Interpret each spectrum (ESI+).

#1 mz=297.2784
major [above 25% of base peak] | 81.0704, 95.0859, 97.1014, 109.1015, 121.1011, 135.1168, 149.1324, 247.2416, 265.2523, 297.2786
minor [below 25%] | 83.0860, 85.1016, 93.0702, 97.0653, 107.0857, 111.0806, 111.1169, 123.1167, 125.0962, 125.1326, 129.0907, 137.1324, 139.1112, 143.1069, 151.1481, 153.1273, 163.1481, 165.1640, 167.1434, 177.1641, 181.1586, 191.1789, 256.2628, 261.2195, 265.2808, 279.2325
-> Formula only (level 4): C19H36O2, [M+H]+. Eluted at 8.1 min.
Assigned peaks: 297.2786 C19H37O2+ (precursor); 265.2523 C18H33O+; 247.2416 C18H31+; 181.1586 C12H21O+; 167.1434 C11H19O+; 165.1640 C12H21+; 163.1481 C12H19+; 153.1273 C10H17O+; 151.1481 C11H19+; 149.1324 C11H17+; 139.1112 C9H15O+; 137.1324 C10H17+; 135.1168 C10H15+; 129.0907 C7H13O2+; 125.1326 C9H17+; 125.0962 C8H13O+; 123.1167 C9H15+; 121.1011 C9H13+; 111.1169 C8H15+; 111.0806 C7H11O+; 109.1015 C8H13+; 107.0857 C8H11+; 97.1014 C7H13+; 97.0653 C6H9O+; 95.0859 C7H11+; 93.0702 C7H9+; 85.1016 C6H13+; 83.0860 C6H11+; 81.0704 C6H9+

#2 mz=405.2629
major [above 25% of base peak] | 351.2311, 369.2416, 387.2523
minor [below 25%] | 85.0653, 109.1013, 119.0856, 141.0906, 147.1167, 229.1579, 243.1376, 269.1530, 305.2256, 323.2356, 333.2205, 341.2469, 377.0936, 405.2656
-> C24H36O5, [M+H]+: 3a-7,12-diketo-cholanic-acid or an isomer (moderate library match). CC(CCC(=O)O)C1CCC2C3C(=O)CC4CC(O)CCC4(C)C3CC(=O)C12C. Belongs to Steroids and steroid derivatives. Eluted at 5.0 min.
Assigned peaks: 405.2656 C24H37O5+ (precursor); 387.2523 C24H35O4+; 369.2416 C24H33O3+; 341.2469 C23H33O2+; 305.2256 C23H29+; 243.1376 C16H19O2+; 229.1579 C16H21O+; 147.1167 C11H15+; 119.0856 C9H11+; 109.1013 C8H13+

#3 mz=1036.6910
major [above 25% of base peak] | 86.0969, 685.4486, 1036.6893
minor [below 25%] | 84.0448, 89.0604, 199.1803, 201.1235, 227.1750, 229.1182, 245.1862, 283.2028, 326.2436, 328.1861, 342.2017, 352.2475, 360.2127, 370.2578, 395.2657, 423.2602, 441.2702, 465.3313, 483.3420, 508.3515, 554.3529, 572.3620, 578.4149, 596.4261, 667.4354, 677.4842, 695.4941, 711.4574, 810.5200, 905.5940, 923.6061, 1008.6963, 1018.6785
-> Neutral formula C53H93N7O13 ([M+H]+); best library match Surfactin C, SMILES C1(CC(C)C)NC(=O)C(CC(=O)O)NC(=O)C(C(C)C)NC(=O)C(CC(C)C)NC(=O)C(CC(C)C)NC(=O)C(CCC(=O)O)NC(=O)CC(CCCCCCCCCC(C)C)OC(=O)C(CC(C)C)NC1=O. Chain, branch and double-bond positions are not determined. Belongs to Peptidomimetics. Eluted at 8.3 min.
Assigned peaks: 1036.6893 C53H94N7O13+ (precursor); 1018.6785 C53H92N7O12+; 1008.6963 C52H94N7O12+; 923.6061 C47H83N6O12+; 905.5940 C47H81N6O11+; 711.4574 C41H63N2O8+; 667.4354 C32H63N2O12+; 483.3420 C26H47N2O6+; 465.3313 C26H45N2O5+; 395.2657 C20H35N4O4+; 370.2578 C20H36NO5+; 352.2475 C20H34NO4+; 342.2017 C16H28N3O5+; 328.1861 C15H26N3O5+; 326.2436 C17H32N3O3+; 245.1862 C12H25N2O3+; 229.1182 C10H17N2O4+; 227.1750 C12H23N2O2+; 86.0969 C5H12N+

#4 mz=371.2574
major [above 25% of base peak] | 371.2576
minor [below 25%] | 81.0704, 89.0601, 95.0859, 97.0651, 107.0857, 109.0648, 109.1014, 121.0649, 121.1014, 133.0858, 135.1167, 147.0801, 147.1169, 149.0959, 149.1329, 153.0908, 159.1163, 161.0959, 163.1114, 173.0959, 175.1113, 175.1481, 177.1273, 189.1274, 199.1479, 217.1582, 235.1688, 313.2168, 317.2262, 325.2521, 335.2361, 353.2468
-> C24H34O3, [M+H]+: C(=O)(O)CCC(C)C1CCC2C3=CC=C4CC(=O)CCC4(C)C3CCC21C or an isomer (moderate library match). Eluted at 6.6 min.
Assigned peaks: 371.2576 C24H35O3+ (precursor); 353.2468 C24H33O2+; 335.2361 C24H31O+; 313.2168 C21H29O2+; 235.1688 C15H23O2+; 217.1582 C15H21O+; 199.1479 C15H19+; 189.1274 C13H17O+; 177.1273 C12H17O+; 175.1481 C13H19+; 175.1113 C12H15O+; 173.0959 C12H13O+; 163.1114 C11H15O+; 161.0959 C11H13O+; 159.1163 C12H15+; 153.0908 C9H13O2+; 149.1329 C11H17+; 149.0959 C10H13O+; 147.1169 C11H15+; 147.0801 C10H11O+; 135.1167 C10H15+; 121.1014 C9H13+; 107.0857 C8H11+; 97.0651 C6H9O+; 95.0859 C7H11+

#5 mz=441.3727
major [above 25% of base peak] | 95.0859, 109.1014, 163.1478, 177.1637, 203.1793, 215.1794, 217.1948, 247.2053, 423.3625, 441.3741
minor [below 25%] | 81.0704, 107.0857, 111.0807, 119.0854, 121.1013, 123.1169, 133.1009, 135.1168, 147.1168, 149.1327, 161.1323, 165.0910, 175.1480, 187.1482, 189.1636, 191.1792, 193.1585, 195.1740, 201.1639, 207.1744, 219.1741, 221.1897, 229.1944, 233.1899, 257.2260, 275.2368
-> Tentative: Protopanaxatriol (C30H52O4, [M+H-2H2O]+), CC(C)=CCCC(C)(O)C1CCC2(C)C1C(O)CC1C3(C)CCC(O)C(C)(C)C3C(O)CC12C, or a close isomer. Class: Lipids and lipid-like molecules > Prenol lipids. Eluted at 7.4 min.
Assigned peaks: 441.3741 C30H49O2+ (precursor); 423.3625 C30H47O+; 257.2260 C19H29+; 233.1899 C16H25O+; 219.1741 C15H23O+; 217.1948 C16H25+; 215.1794 C16H23+; 207.1744 C14H23O+; 203.1793 C15H23+; 201.1639 C15H21+; 191.1792 C14H23+; 189.1636 C14H21+; 187.1482 C14H19+; 177.1637 C13H21+; 175.1480 C13H19+; 163.1478 C12H19+; 161.1323 C12H17+; 149.1327 C11H17+; 147.1168 C11H15+; 135.1168 C10H15+; 123.1169 C9H15+; 121.1013 C9H13+; 119.0854 C9H11+; 109.1014 C8H13+; 107.0857 C8H11+; 95.0859 C7H11+; 81.0704 C6H9+

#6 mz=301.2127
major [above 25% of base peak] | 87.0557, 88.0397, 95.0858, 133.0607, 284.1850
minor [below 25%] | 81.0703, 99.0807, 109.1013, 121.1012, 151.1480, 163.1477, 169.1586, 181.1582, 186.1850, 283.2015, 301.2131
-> C15H28N2O4, [M+H]+: CCCCCCCCCCC(=O)NC(CC(N)=O)C(=O)O or an isomer (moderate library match). The spectrum does not place double bonds or branches. Eluted at 5.2 min.
Assigned peaks: 301.2131 C15H29N2O4+ (precursor); 284.1850 C15H26NO4+; 186.1850 C11H24NO+; 169.1586 C11H21O+; 151.1480 C11H19+; 133.0607 C4H9N2O3+; 109.1013 C8H13+; 95.0858 C7H11+; 88.0397 C3H6NO2+; 87.0557 C3H7N2O+; 81.0703 C6H9+

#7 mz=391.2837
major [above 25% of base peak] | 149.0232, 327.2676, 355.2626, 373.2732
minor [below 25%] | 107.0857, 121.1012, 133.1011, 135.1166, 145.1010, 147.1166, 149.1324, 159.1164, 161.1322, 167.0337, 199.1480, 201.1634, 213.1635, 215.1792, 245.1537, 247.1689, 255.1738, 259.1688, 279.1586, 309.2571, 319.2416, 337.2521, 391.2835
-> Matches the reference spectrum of 12-Ketolithocholic acid. Formula C24H38O4, ion [M+H]+, structure CC(CCC(=O)O)C1CCC2C3CCC4CC(O)CCC4(C)C3CC(=O)C12C. (Lipids and lipid-like molecules > Steroids and steroid derivatives). Eluted at 5.5 min.
Assigned peaks: 391.2835 C24H39O4+ (precursor); 373.2732 C24H37O3+; 355.2626 C24H35O2+; 337.2521 C24H33O+; 327.2676 C23H35O+; 319.2416 C24H31+; 309.2571 C23H33+; 259.1688 C17H23O2+; 247.1689 C16H23O2+; 245.1537 C16H21O2+; 215.1792 C16H23+; 213.1635 C16H21+; 201.1634 C15H21+; 199.1480 C15H19+; 167.0337 C8H7O4+; 161.1322 C12H17+; 159.1164 C12H15+; 149.1324 C11H17+; 149.0232 C8H5O3+; 147.1166 C11H15+; 145.1010 C11H13+; 121.1012 C9H13+; 107.0857 C8H11+

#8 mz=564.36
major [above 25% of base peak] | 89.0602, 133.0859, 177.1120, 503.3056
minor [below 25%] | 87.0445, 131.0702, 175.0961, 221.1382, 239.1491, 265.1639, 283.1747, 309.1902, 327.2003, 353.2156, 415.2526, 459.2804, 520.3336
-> Level 4: C24H50O13 | [M+NH4]+. Eluted at 3.2 min.
Assigned peaks: 503.3056 C22H47O12+; 459.2804 C20H43O11+; 283.1747 C12H27O7+; 221.1382 C10H21O5+; 177.1120 C8H17O4+; 131.0702 C6H11O3+; 89.0602 C4H9O2+; 87.0445 C4H7O2+

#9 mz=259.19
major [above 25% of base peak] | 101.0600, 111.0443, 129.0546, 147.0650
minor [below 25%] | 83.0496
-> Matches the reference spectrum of dibutyladipate. Formula C14H26O4, ion [M+H]+, structure CCCCOC(=O)CCCCC(=O)OCCCC. Belongs to Fatty Acyls. Eluted at 6.3 min.
Assigned peaks: 147.0650 C6H11O4+; 129.0546 C6H9O3+; 111.0443 C6H7O2+; 101.0600 C5H9O2+ from *C(=O)OCCCC; 83.0496 C5H7O+

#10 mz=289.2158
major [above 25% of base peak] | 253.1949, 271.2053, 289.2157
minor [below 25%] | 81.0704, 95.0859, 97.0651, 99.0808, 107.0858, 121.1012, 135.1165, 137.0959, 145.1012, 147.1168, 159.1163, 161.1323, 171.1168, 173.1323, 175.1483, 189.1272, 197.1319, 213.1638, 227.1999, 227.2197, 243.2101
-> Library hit: androstanedione; C19H28O2; [M+H]+; CC12CCC3C(CCC4CC(=O)CCC43C)C1CCC2=O. Compound class: Lipids and lipid-like molecules > Steroids and steroid derivatives. Eluted at 6.0 min.
Assigned peaks: 289.2157 C19H29O2+ (precursor); 271.2053 C19H27O+; 253.1949 C19H25+; 243.2101 C18H27+; 213.1638 C16H21+; 189.1272 C13H17O+; 175.1483 C13H19+; 173.1323 C13H17+; 171.1168 C13H15+; 161.1323 C12H17+; 159.1163 C12H15+; 147.1168 C11H15+; 145.1012 C11H13+; 135.1165 C10H15+; 121.1012 C9H13+; 107.0858 C8H11+; 99.0808 C6H11O+; 97.0651 C6H9O+; 95.0859 C7H11+; 81.0704 C6H9+

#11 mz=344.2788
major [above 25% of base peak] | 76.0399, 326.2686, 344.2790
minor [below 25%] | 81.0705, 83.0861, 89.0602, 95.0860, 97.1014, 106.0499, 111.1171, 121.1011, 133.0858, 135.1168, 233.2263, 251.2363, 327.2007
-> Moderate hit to 2-(3-hydroxyheptadecanamido)acetic acid, OC(=O)CNC(=O)CC(O)CCCCCCCCCCCCCC; C19H37NO4 as [M+H]+. The formula is firmer than the structure. The spectrum does not place double bonds or branches. Class: Organic acids and derivatives > Carboxylic acids and derivatives. Eluted at 7.2 min.
Assigned peaks: 344.2790 C19H38NO4+ (precursor); 326.2686 C19H36NO3+; 251.2363 C17H31O+; 233.2263 C17H29+; 135.1168 C10H15+; 121.1011 C9H13+; 111.1171 C8H15+; 97.1014 C7H13+; 95.0860 C7H11+; 83.0861 C6H11+; 81.0705 C6H9+; 76.0399 C2H6NO2+

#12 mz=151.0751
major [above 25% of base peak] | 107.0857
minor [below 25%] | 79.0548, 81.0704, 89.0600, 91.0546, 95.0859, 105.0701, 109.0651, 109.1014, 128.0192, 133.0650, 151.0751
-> Neutral formula C9H10O2 ([M+H]+); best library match Hydrocinnamic acid, SMILES O=C(O)CCc1ccccc1. Alternative with the same formula: 3,4-Dimethylbenzoic acid (Cc1ccc(C(=O)O)cc1C). Belongs to Phenylpropanoids and polyketides > Phenylpropanoic acids. Eluted at 4.7 min.
Assigned peaks: 151.0751 C9H11O2+ (precursor); 133.0650 C9H9O+; 107.0857 C8H11+; 105.0701 C8H9+; 91.0546 C7H7+; 79.0548 C6H7+

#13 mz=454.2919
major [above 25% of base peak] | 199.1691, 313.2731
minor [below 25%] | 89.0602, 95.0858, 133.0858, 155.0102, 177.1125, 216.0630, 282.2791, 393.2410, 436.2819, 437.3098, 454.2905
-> Lipid: LPE 16:0 (C21H44NO7P, [M+H]+). Eluted at 6.5 min.
Assigned peaks: 454.2905 C21H45NO7P+ (precursor); 436.2819 C21H43NO6P+; 393.2410 C19H38O6P+; 313.2731 C19H37O3+; 282.2791 C18H36NO+; 199.1691 C12H23O2+; 177.1125 C8H17O4+; 89.0602 C4H9O2+

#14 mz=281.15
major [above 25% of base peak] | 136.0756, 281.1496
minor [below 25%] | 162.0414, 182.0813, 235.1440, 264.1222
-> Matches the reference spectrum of Tyrosyl-Valine. Formula C14H20N2O4, ion [M+H]+, structure CC(C)C(NC(=O)C(N)Cc1ccc(O)cc1)C(=O)O. (Organic acids and derivatives / Carboxylic acids and derivatives). Eluted at 1.2 min.
Assigned peaks: 281.1496 C14H21N2O4+ (precursor); 264.1222 C14H18NO4+; 235.1440 C13H19N2O2+; 136.0756 C8H10NO+ tyrosine immonium

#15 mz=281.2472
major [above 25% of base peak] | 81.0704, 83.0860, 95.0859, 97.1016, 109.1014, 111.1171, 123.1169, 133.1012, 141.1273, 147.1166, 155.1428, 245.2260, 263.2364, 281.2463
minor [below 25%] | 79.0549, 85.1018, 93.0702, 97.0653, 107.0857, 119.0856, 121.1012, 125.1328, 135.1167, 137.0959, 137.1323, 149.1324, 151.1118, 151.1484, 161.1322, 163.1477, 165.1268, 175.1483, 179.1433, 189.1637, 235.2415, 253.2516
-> FA 18:2, C18H32O2, [M+H]+ (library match). Compound class: fatty acid. Eluted at 7.4 min.
Assigned peaks: 281.2463 C18H33O2+ (precursor); 263.2364 C18H31O+; 245.2260 C18H29+; 179.1433 C12H19O+; 165.1268 C11H17O+; 163.1477 C12H19+; 151.1484 C11H19+; 151.1118 C10H15O+; 149.1324 C11H17+; 147.1166 C11H15+; 137.1323 C10H17+; 137.0959 C9H13O+; 135.1167 C10H15+; 125.1328 C9H17+; 123.1169 C9H15+; 121.1012 C9H13+; 119.0856 C9H11+; 111.1171 C8H15+; 109.1014 C8H13+; 107.0857 C8H11+; 97.1016 C7H13+; 97.0653 C6H9O+; 95.0859 C7H11+; 93.0702 C7H9+; 85.1018 C6H13+; 83.0860 C6H11+; 81.0704 C6H9+

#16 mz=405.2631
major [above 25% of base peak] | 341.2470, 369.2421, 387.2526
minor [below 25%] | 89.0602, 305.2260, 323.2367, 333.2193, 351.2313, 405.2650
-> Formula C24H36O5, ion [M+H]+. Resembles 3a-7,12-diketo-cholanic-acid (CC(CCC(=O)O)C1CCC2C3C(=O)CC4CC(O)CCC4(C)C3CC(=O)C12C) but not peak for peak; possibly an isomer. The spectrum does not separate it from CC(CCC(=O)O)C1CCC2C3C(=O)C(=O)C4CC(O)CCC4(C)C3CCC12C. Class: Steroids and steroid derivatives. Eluted at 4.6 min.
Assigned peaks: 405.2650 C24H37O5+ (precursor); 387.2526 C24H35O4+; 369.2421 C24H33O3+; 351.2313 C24H31O2+; 341.2470 C23H33O2+; 323.2367 C23H31O+; 305.2260 C23H29+

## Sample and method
Organism: Homo sapiens
MS platform: Q Exactive
Sample: method: Q Exactive; material: feces
Project: AMG SeedGrant
